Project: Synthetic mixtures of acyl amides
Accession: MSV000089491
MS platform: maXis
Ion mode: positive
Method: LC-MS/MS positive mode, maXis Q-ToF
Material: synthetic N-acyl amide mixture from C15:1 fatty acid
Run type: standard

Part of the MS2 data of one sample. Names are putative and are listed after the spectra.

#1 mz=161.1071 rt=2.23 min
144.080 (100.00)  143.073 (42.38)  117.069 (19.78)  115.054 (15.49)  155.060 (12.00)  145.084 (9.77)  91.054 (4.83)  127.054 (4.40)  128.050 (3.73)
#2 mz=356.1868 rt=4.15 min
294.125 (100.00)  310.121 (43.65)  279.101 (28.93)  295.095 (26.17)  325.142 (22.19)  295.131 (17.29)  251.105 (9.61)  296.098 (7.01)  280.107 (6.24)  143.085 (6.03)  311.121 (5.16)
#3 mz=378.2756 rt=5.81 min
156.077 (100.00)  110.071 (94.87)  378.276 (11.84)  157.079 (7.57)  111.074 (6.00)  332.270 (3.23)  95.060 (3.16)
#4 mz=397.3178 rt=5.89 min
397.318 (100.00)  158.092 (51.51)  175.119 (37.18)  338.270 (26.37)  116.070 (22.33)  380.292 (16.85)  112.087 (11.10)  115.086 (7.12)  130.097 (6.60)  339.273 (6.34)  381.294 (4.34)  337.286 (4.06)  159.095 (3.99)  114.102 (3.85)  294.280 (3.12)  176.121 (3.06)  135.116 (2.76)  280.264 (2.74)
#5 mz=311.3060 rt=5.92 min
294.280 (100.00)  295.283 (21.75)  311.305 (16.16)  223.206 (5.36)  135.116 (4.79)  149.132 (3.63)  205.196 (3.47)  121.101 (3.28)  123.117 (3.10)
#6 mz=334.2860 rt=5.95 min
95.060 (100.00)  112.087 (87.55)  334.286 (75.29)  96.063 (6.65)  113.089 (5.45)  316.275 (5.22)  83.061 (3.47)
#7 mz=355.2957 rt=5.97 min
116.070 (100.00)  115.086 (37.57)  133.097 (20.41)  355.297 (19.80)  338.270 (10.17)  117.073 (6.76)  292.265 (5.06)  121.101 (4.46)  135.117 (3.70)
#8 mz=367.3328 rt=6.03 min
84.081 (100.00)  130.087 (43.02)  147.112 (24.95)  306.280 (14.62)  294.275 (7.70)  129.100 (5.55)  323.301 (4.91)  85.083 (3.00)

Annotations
1 (161.1071): The ion is C10H13N2+. (p = 1.00)
2 (356.1868): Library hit: Glaucine; C21H25NO4; [M+H]+; COc1cc2c(cc1OC)-c1c(OC)c(OC)cc3c1C(C2)N(C)CC3.
3 (378.2756): The ion is C21H36N3O3+. (p = 1.00)
4 (397.3178): C21H41N4O3+; most likely C21H40N4O3 as [M+H]+. No structure assigned. Class: Carboxylic acids and derivatives.
5 (311.3060): C19H39N2O+; most likely C19H38N2O as [M+H]+. No structure assigned. (p = 0.94)
6 (334.2860): The ion is C20H36N3O+.
7 (355.2957): The ion is C20H39N2O3+.
8 (367.3328): The ion is C22H43N2O2+. Class: Carboxylic acids and derivatives. (p = 0.94).
Candidates for C22H44N2O3 [M+H-H2O]+, with the chance of each: Lys-C16:0, CCCCCCCCCCCCCCCC(=O)NC(CCCCN)C(=O)O 30%; none of these 70%
